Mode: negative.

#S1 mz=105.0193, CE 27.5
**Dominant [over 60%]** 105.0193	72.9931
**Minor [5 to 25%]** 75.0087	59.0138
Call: Assigned ions: 75.0087 C2H3O3-, 72.9931 C2HO3-, 59.0138 C2H3O2-. Composition C3H5O4-; not identified further. Confidence 1.00.

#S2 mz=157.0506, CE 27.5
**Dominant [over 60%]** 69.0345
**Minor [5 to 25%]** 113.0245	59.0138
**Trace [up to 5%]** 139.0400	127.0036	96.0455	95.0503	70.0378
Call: Fragments: 69.0345 C4H5O-, 59.0138 C2H3O2-. Ion C7H9O4-, likely [M-H]- of C7H10O4; structure open. Confidence 0.95.

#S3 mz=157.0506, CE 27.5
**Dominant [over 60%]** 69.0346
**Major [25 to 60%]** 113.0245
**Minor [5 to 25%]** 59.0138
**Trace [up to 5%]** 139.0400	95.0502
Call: Main product ions: 113.0245 C5H5O3-, 69.0346 C4H5O-. Ion C7H9O4-, likely [M-H]- of C7H10O4; structure open. Confidence 0.96.

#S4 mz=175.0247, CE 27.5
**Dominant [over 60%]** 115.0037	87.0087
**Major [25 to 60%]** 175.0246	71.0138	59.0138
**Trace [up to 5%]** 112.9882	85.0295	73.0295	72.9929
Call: Marker ions: 59.0138 acetate or sugar cross-ring ion. Putatively Ascorbic acid (C6H8O6, [M-H]-): C(O)C(O)C1OC(=O)C(O)=C1O The isomer OCC(O)c1oc(O)c(O)c1O fits about as well. Belongs to Organoheterocyclic compounds > Dihydrofurans. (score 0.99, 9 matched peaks).

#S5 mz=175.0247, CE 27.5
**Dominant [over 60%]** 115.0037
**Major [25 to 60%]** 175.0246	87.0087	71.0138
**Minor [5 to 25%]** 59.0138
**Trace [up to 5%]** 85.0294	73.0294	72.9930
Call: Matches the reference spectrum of Ascorbic acid. Formula C6H8O6, ion [M-H]-, structure O=C1OC(C(O)CO)C(O)=C1O. Alternative with the same formula: OCC(O)c1oc(O)c(O)c1O. Class: Organoheterocyclic compounds / Dihydrofurans.

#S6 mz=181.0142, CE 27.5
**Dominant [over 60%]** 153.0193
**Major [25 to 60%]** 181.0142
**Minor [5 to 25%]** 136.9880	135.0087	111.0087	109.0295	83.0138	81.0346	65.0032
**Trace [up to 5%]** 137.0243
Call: Main product ions: 153.0193 C7H5O4-, 109.0295 C6H5O2-, 83.0138 C4H3O2-. Composition C8H5O5-; not identified further. Confidence 1.00.

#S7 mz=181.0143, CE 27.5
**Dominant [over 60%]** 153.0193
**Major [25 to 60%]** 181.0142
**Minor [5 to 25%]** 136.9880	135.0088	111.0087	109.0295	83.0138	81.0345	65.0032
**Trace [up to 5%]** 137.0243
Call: Main product ions: 153.0193 C7H5O4-, 111.0087 C5H3O3-, 109.0295 C6H5O2-, 83.0138 C4H3O2-, 81.0345 C5H5O-, 65.0032 C4HO-. Composition C8H5O5-; not identified further. Confidence 1.00.

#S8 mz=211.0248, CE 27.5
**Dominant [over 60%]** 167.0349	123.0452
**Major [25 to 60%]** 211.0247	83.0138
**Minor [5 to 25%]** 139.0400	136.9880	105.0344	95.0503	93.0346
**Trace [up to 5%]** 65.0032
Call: Assigned ions: 167.0349 C8H7O4-, 139.0400 C7H7O3-, 123.0452 C7H7O2-, 105.0344 C7H5O-, 93.0346 C6H5O-, 83.0138 C4H3O2-. Ion C9H7O6-, likely [M-H]- of C9H8O6; structure open. Confidence 0.76.

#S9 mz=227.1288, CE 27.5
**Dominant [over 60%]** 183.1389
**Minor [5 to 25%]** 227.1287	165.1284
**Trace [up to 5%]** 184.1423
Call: Main product ions: 183.1389 C11H19O2-, 165.1284 C11H17O-. Composition C12H19O4-; not identified further. Likely class: Fatty Acyls. Confidence 1.00.

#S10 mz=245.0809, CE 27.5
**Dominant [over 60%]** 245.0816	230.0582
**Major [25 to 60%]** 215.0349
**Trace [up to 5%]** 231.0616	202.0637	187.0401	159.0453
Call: Peaks explained: 215.0349 C12H7O4-, 159.0453 C10H7O2-. Composition C14H13O4-; not identified further. Confidence 1.00.

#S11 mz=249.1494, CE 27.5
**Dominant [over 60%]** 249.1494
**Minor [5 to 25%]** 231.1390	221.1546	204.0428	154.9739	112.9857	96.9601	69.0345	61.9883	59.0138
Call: Main product ions: 231.1390 C15H19O2-, 69.0345 C4H5O-. Composition C15H21O3-; not identified further. Confidence 1.00.

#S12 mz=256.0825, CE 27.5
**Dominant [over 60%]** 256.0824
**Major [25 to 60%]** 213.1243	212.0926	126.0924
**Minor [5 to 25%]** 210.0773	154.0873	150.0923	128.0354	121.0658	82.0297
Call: Fragment formulas: 212.0926 C10H14NO4-, 126.0924 C7H12NO-. Composition C11H14NO6-; not identified further. Likely class: Carboxylic acids and derivatives. Confidence 1.00.

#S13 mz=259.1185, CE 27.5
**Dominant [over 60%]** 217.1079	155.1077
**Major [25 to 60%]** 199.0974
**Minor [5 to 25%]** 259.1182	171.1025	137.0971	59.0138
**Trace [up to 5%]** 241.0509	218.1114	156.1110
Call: Main product ions: 217.1079 C10H17O5-, 199.0974 C10H15O4-, 171.1025 C9H15O3-, 155.1077 C9H15O2-. Composition C12H19O6-; not identified further. Confidence 1.00.

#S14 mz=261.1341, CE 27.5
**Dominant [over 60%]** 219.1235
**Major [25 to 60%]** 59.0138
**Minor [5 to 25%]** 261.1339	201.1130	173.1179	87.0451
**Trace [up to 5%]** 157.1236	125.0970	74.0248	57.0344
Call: Fragments: 219.1235 C10H19O5-, 201.1130 C10H17O4-, 59.0138 C2H3O2-. Composition C12H21O6-; not identified further. Confidence 1.00.

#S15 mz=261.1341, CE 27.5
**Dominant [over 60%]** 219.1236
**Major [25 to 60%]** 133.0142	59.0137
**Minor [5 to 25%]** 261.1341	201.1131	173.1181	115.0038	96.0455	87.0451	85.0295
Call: Peaks explained: 219.1236 C10H19O5-, 201.1131 C10H17O4-, 133.0142 C4H5O5-, 59.0137 C2H3O2-. Composition C12H21O6-; not identified further. Confidence 1.00.

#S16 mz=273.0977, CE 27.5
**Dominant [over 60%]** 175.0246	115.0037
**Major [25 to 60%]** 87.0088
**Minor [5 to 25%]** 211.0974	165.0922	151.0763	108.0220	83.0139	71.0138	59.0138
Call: Peaks explained: 175.0246 C6H7O6-, 115.0037 C4H3O4-. Ion C12H17O7-, likely [M-H]- of C12H18O7; structure open. Confidence 0.99.

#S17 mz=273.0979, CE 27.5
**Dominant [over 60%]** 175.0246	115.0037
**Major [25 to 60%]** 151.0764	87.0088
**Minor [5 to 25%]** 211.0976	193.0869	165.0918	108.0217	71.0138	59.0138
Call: Fragments: 175.0246 C6H7O6-, 151.0764 C9H11O2-, 115.0037 C4H3O4-. Ion C12H17O7-, likely [M-H]- of C12H18O7; structure open. Confidence 0.99.

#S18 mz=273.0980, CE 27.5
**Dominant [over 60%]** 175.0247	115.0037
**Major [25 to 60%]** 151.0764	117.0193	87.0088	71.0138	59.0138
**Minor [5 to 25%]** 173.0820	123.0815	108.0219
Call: Fragment formulas: 175.0247 C6H7O6-, 151.0764 C9H11O2-, 115.0037 C4H3O4-, 87.0088 C3H3O3-, 71.0138 C3H3O2-, 59.0138 C2H3O2-. Ion C12H17O7-, likely [M-H]- of C12H18O7; structure open. Confidence 0.99.

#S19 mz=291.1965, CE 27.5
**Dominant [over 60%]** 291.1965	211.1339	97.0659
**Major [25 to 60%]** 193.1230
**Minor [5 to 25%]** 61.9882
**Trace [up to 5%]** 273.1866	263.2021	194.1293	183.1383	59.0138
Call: Peaks explained: 211.1339 C12H19O3-, 97.0659 C6H9O-. Composition C18H27O3-; not identified further. Confidence 0.99.

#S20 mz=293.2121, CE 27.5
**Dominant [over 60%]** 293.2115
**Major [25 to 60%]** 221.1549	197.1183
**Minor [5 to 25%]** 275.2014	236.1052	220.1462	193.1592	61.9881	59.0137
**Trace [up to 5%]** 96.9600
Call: Assigned ions: 221.1549 C14H21O2-, 197.1183 C11H17O3-. Composition C18H29O3-; not identified further. Likely class: Fatty Acyls. Confidence 1.00.

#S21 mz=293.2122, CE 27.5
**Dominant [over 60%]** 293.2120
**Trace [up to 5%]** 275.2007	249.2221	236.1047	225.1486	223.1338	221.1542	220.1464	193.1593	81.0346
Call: Fragments: 249.2221 C17H29O-, 223.1338 C13H19O3-, 221.1542 C14H21O2-, 193.1593 C13H21O-. Composition C18H29O3-; not identified further. Confidence 1.00.

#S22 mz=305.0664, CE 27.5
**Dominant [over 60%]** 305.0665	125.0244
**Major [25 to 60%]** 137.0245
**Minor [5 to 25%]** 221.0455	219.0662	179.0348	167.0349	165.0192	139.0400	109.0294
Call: Neutral formula C15H14O7 ([M-H]-); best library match Epigallocatechin, SMILES Oc1cc(O)c2c(c1)OC(c1cc(O)c(O)c(O)c1)C(O)C2. Compound class: Phenylpropanoids and polyketides / Flavonoids.

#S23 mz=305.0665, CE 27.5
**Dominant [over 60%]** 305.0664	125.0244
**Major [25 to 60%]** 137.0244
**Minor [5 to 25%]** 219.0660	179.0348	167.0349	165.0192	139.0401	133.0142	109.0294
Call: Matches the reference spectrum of Epigallocatechin. Formula C15H14O7, ion [M-H]-, structure Oc1cc(O)c2c(c1)OC(c1cc(O)c(O)c(O)c1)C(O)C2. Belongs to Flavonoids.

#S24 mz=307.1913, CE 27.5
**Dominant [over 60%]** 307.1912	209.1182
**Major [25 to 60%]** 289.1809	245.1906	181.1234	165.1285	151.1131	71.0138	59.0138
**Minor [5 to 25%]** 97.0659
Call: Fragments: 289.1809 C18H25O3-, 209.1182 C12H17O3-, 181.1234 C11H17O2-, 71.0138 C3H3O2-. Ion C18H27O4-, likely [M-H]- of C18H28O4; structure open. Confidence 0.98.

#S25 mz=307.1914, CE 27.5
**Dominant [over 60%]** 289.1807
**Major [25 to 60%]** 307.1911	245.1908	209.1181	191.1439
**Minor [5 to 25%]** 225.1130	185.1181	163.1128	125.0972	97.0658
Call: Assigned ions: 289.1807 C18H25O3-, 245.1908 C17H25O-, 209.1181 C12H17O3-, 191.1439 C13H19O-. Ion C18H27O4-, likely [M-H]- of C18H28O4; structure open. Confidence 1.00.

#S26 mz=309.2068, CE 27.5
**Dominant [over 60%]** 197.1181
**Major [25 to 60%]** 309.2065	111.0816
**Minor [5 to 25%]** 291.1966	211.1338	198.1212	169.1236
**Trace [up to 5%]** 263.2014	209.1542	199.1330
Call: Composition C18H29O4-; not identified further. Confidence 1.00.

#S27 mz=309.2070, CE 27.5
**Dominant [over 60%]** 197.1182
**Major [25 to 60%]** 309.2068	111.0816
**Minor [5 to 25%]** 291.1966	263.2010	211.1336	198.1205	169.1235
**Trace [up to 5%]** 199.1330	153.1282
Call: Assigned ions: 291.1966 C18H27O3-, 263.2010 C17H27O2-, 211.1336 C12H19O3-, 197.1182 C11H17O3-, 169.1235 C10H17O2-, 111.0816 C7H11O-. Composition C18H29O4-; not identified further. Confidence 1.00.

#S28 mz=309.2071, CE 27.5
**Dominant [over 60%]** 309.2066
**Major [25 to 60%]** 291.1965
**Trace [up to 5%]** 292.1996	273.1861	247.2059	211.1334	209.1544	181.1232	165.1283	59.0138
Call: Fragment formulas: 291.1965 C18H27O3-, 209.1544 C13H21O2-, 181.1232 C11H17O2-. Composition C18H29O4-; not identified further. Confidence 1.00.

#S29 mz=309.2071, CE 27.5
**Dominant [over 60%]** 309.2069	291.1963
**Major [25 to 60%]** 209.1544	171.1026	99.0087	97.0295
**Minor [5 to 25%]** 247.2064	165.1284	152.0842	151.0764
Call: Main product ions: 291.1963 C18H27O3-, 209.1544 C13H21O2-, 171.1026 C9H15O3-, 151.0764 C9H11O2-, 99.0087 C4H3O3-, 97.0295 C5H5O2-. Composition C18H29O4-; not identified further. Confidence 1.00.

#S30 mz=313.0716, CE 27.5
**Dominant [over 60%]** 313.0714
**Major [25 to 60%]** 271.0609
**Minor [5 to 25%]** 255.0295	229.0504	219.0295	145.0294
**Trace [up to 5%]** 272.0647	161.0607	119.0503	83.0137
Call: Peaks explained: 271.0609 C15H11O5-, 229.0504 C13H9O4-, 219.0295 C11H7O5-, 145.0294 C9H5O2-. Ion C17H13O6-, likely [M-H]- of C17H14O6; structure open. Confidence 0.99.

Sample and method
Source given for the study: Pleuropterus multiflorus
Mass spectrometer: Q Exactive
Data set: Reference metabolome of Pleuropterus multiflorus, several tissues, redundant spectra removed
